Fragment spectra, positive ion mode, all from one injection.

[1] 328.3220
Large	310.311 [C20H40NO+ loss of H2O], 311.294 [C20H39O2+ loss of NH3], 328.321 [C20H42NO2+ (precursor)]
Small	109.099, 149.131, 151.146, 310.342
Result: The ion is C20H42NO2+. Elutes at 1.8 min.

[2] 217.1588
Large	95.085 [C7H11+], 107.048 [C7H7O+], 135.080 [C9H11O+ loss of C6H10], 217.158 [C15H21O+ (precursor)]
Small	67.056, 69.071, 77.040, 91.051, 93.070 [C7H9+], 98.975, 105.071, 121.066, 128.059, 133.064 [C9H9O+ loss of C6H12], 147.080 [C10H11O+ loss of C5H10], 149.095, 158.014, 161.095 [C11H13O+ loss of C4H8], 175.115
Result: The ion is C15H21O+. Possibly formed in the source. Elutes at 1.0 min.

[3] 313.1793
Large	91.055 [C7H7+], 107.050 [C7H7O+], 121.029 [C7H5O2+], 135.080 [C9H11O+], 149.022 [C8H5O3+], 149.058, 163.074, 163.111 [C11H15O+], 191.107 [C12H15O2+], 205.085 [C12H13O3+], 295.167 [C20H23O2+ loss of H2O], 313.177 [C20H25O3+ (precursor)]
Small	145.064 [C10H9O+], 149.093, 239.069, 278.251, 296.260
Result: The ion is C20H25O3+. Elutes at 1.2 min.

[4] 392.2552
Large	149.023 [C8H5O3+], 308.197 [C16H26N3O3+ loss of C5H8O], 374.242 [C21H32N3O3+ loss of H2O], 392.253 [C21H34N3O4+ (precursor)]
Small	57.073, 88.109, 150.028, 168.041, 207.111 [C11H15N2O2+], 224.137, 262.147, 290.188, 311.234 [C17H31N2O3+ loss of C4H3NO], 333.210, 333.254 [C20H33N2O2+ loss of CHNO2], 333.269, 351.119, 351.159, 375.231, 375.250, 376.259
Result: Ion C21H34N3O4+, likely [M+H]+ of C21H33N3O4; structure open. Elutes at 0.9 min.
Chance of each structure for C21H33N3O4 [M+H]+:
CC(C)(C)C(=O)Nc1cc(NC(=O)C(C)(C)C)c(O)c(NC(=O)C(C)(C)C)c1 (in silico) (0.12)
other (0.88)

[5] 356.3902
Large	338.377 [C23H48N+ loss of H2O], 339.331, 356.390 [C23H50NO+ (precursor)]
Small	55.057, 69.070 [C5H9+], 71.087, 81.072, 83.087, 85.103, 97.102 [C7H13+], 111.117 [C8H15+], 123.118, 125.139, 282.321, 284.330 [C19H42N+ loss of C4H8O], 296.297, 300.326 [C19H42NO+ loss of C4H8], 303.313, 321.277, 321.315, 338.339, 339.261
Result: Ion C23H50NO+, likely [M+H]+ of C23H49NO; structure open. Elutes at 3.2 min.
Chance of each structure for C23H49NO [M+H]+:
23-aminotricosan-1-ol, NCCCCCCCCCCCCCCCCCCCCCCCO (0.07)
1-aminotricosan-2-ol, CCCCCCCCCCCCCCCCCCCCCC(O)CN (0.03)
other (0.90)

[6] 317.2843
Large	107.049 [C7H7O+], 135.081 [C9H11O+], 163.111 [C11H15O+], 317.283 [C22H37O+ (precursor)]
Result: Tentative composition C22H37O+. Elutes at 3.3 min.

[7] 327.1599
Large	121.028 [C7H5O2+], 149.060 [C9H9O2+], 177.054 [C10H9O3+], 205.085 [C12H13O3+], 309.149 [C20H21O3+ loss of H2O], 327.161 [C20H23O4+ (precursor)]
Small	98.984, 131.051, 152.061, 174.992, 177.091 [C11H13O2+], 201.125, 215.026, 233.037, 251.001, 251.047, 310.216
Result: Ion C20H23O4+, likely [M+H]+ of C20H22O4; structure open. Elutes at 0.8 min.
Chance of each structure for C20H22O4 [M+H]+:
CCOc1ccc(C(=O)CCC(=O)c2ccc(OCC)cc2)cc1 (in silico) (0.22)
other (0.78)

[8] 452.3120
Large	239.149, 280.300 [C19H38N+], 298.309 [C19H40NO+], 435.368, 452.316 [C22H47NO6P+ (precursor)]
Small	89.060, 133.087, 155.011 [C3H8O5P+], 177.110, 351.126, 378.275 [C19H41NO4P+ loss of C3H6O2], 392.165, 417.297, 417.336, 434.305 [C22H45NO5P+ loss of H2O], 434.412
Result: Lipid LPE O-17:1 (C22H46NO6P, [M+H]+); chains and positions are not fixed. Elutes at 2.5 min.

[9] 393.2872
Large	293.186 [C16H25N2O3+], 302.186 [C19H26O3+•], 376.259 [C21H34N3O3+ loss of NH3]
Small	209.128 [C11H17N2O2+], 275.175 [C16H23N2O2+], 292.202 [C16H26N3O2+], 358.249 [C21H32N3O2+ loss of H2O + NH3], 377.071, 377.379, 377.823, 393.286 [C21H37N4O3+ (precursor)]
Result: The ion is C21H37N4O3+. Elutes at 0.6 min.

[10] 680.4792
Large	284.331 [C19H42N+], 495.260, 551.329 [C34H48O4P+], 607.390 [C38H56O4P+ loss of C4H11N], 663.455 [C42H64O4P+ loss of NH3], 680.484 [C42H67NO4P+ (precursor)]
Small	285.335, 439.202 [C26H32O4P+]
Result: The ion is C42H67NO4P+. Elutes at 4.0 min.

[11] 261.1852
Large	98.974, 121.028 [C7H5O2+], 149.059 [C9H9O2+], 191.106 [C12H15O2+ loss of C5H10], 261.184 [C17H25O2+ (precursor)]
Small	69.071, 93.035, 99.983, 107.050 [C7H7O+], 121.103, 135.078, 140.006, 149.093, 159.076, 160.000, 173.097 [C12H13O+ loss of C5H12O], 175.105, 187.116, 201.056, 203.138, 205.123 [C13H17O2+ loss of C4H8], 243.168
Result: The ion is C17H25O2+. Elutes at 1.7 min.

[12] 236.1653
Large	135.079 [C9H11O+], 149.095 [C10H13O+ loss of C4H9NO], 201.126, 219.137 [C14H19O2+ loss of NH3], 236.164 [C14H22NO2+ (precursor)]
Small	107.050 [C7H7O+], 121.065 [C8H9O+], 131.085 [C10H11+], 145.065, 149.058, 173.094, 175.111 [C12H15O+ loss of C2H7NO]
Result: The ion is C14H22NO2+. Elutes at 0.7 min.

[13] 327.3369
Large	275.272, 293.283, 310.311 [C20H40NO+ loss of NH3]
Small	327.337 [C20H43N2O+ (precursor)]
Result: Ion C20H43N2O+, likely [M+H]+ of C20H42N2O; structure open. Elutes at 3.6 min.

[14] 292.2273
Large	93.072, 95.087, 107.087, 135.116 [C10H15+], 153.126, 201.128, 215.142 [C15H19O+ loss of C3H11NO], 257.174, 257.191 [C18H25O+ loss of H2O + NH3], 275.157, 275.199 [C18H27O2+ loss of NH3], 275.222 [C18H29NO+•], 292.228 [C18H30NO2+ (precursor)]
Small	91.054 [C7H7+], 107.050 [C7H7O+], 124.114, 135.081 [C9H11O+], 138.127 [C9H16N+], 149.095 [C10H13O+], 183.137 [C11H19O2+], 251.198, 274.226
Result: The ion is C18H30NO2+. Elutes at 1.3 min.

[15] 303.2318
Large	121.028 [C7H5O2+], 149.059 [C9H9O2+], 268.271, 303.232 [C20H31O2+ (precursor)]
Small	59.062, 69.071, 121.068, 131.084, 135.080 [C9H11O+], 145.057, 165.089, 177.087, 183.030, 189.125, 191.105, 201.127 [C14H17O+], 213.112, 215.143 [C15H19O+ loss of C5H12O], 262.273, 285.219 [C20H29O+ loss of H2O], 285.302, 286.273
Result: The ion is C20H31O2+. Elutes at 2.6 min.

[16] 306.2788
Large	289.254 [C20H33O+ loss of NH3], 306.278 [C20H36NO+ (precursor)]
Small	55.058, 81.070 [C6H9+], 88.111, 95.084, 107.072, 109.103, 121.103, 131.080, 133.098, 137.132 [C10H17+], 149.134, 173.131, 175.151, 260.200, 264.236, 271.125, 271.167, 271.185, 271.235, 289.289
Result: The ion is C20H36NO+. Elutes at 2.5 min.

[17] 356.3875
Large	297.282, 338.341, 338.379 [C23H48N+ loss of H2O], 339.324, 356.388 [C23H50NO+ (precursor)]
Small	59.061, 69.070 [C5H9+], 83.086 [C6H11+], 95.087, 109.097, 296.289, 296.333 [C20H42N+ loss of C3H8O], 300.314, 321.274, 338.309, 339.294
Result: Ion C23H50NO+, likely [M+H]+ of C23H49NO; structure open. Elutes at 2.6 min.
Chance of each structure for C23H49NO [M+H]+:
18-(pentylamino)octadecan-7-ol, CCCCCCC(O)CCCCCCCCCCCNCCCCC (0.25)
1-(icosylamino)propan-2-ol, CCCCCCCCCCCCCCCCCCCCNCC(C)O (0.04)
other (0.71)

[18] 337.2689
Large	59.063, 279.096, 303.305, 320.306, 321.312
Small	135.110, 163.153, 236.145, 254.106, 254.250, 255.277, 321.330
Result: No annotation. Elutes at 4.5 min.

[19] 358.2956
Large	298.274 [C18H36NO2+ loss of C2H4O2], 341.094, 358.295 [C20H40NO4+ (precursor)]
Small	87.044 [C4H7O2+], 212.235, 256.262 [C16H34NO+], 256.964, 272.262, 284.296 [C18H38NO+ loss of C2H2O3], 316.285 [C18H38NO3+ loss of C2H2O], 340.296, 340.359, 341.305
Result: The ion is C20H40NO4+. Elutes at 2.9 min.

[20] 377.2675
Large	57.073, 71.087 [C5H11+], 149.022 [C8H5O3+], 247.133 [C15H19O3+], 256.963, 261.042, 261.143, 342.312, 377.271 [C23H37O4+ (precursor)]
Small	99.114, 113.130, 160.991, 214.955, 217.048, 255.171, 261.159, 265.142 [C15H21O4+], 268.272
Result: Ion C23H37O4+, likely [M+H]+ of C23H36O4; structure open. Class: Benzene and substituted derivatives. Elutes at 3.6 min.
Chance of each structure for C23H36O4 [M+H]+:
CCCCCCCCOC(=O)c1ccccc1C(=O)OC(C(C)C)C(C)C (0.11)
CC(C)CCCCCOC(=O)c1ccccc1C(=O)OCCCCC(C)C (in silico) (0.07)
1-O-heptyl 2-O-octyl benzene-1,2-dicarboxylate, CCCCCCCCOC(=O)c1ccccc1C(=O)OCCCCCCC (in silico) (0.04)
2-O-(2-ethylhexyl) 1-O-heptyl benzene-1,2-dicarboxylate, CCCCCCCOC(=O)c1ccccc1C(=O)OCC(CC)CCCC (0.03)
other (0.75)

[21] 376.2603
Large	292.202 [C16H26N3O2+ loss of C5H8O], 293.187 [C16H25N2O3+ loss of C5H9N], 302.187 [C17H24N3O2+ loss of C4H10O], 376.260 [C21H34N3O3+ (precursor)]
Small	57.072, 125.070 [C6H9N2O+], 126.054 [C6H8NO2+], 191.117 [C11H15N2O+], 208.143 [C11H18N3O+], 209.128 [C11H17N2O2+], 210.111 [C11H16NO3+], 218.128 [C12H16N3O+], 219.113 [C12H15N2O2+], 275.176 [C16H23N2O2+], 358.249 [C21H32N3O2+ loss of H2O]
Result: The ion is C21H34N3O3+. Class: Benzene and substituted derivatives. Elutes at 0.6 min.

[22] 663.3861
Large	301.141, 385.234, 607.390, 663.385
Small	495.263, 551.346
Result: Unknown. Elutes at 3.2 min.

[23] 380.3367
Large	102.127, 195.119, 251.047, 320.196, 363.311 [C20H43O5+ loss of NH3], 380.336 [C20H46NO5+ (precursor)]
Small	89.060, 133.084, 319.191, 363.178
Result: The ion is C20H46NO5+. Elutes at 1.9 min.

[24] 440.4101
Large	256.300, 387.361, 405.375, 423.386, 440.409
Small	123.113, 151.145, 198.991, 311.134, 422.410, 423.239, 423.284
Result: No annotation. Elutes at 3.1 min.

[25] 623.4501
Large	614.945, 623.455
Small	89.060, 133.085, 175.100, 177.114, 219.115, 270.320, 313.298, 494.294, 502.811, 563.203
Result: No annotation. Elutes at 2.6 min.

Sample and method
Organism: Mus musculus
Sample metadata: time: 24 weeks of age; treatment: high-fat diet, diet reversed to control; material: sciatic nerve; strain: C57BL/6
Data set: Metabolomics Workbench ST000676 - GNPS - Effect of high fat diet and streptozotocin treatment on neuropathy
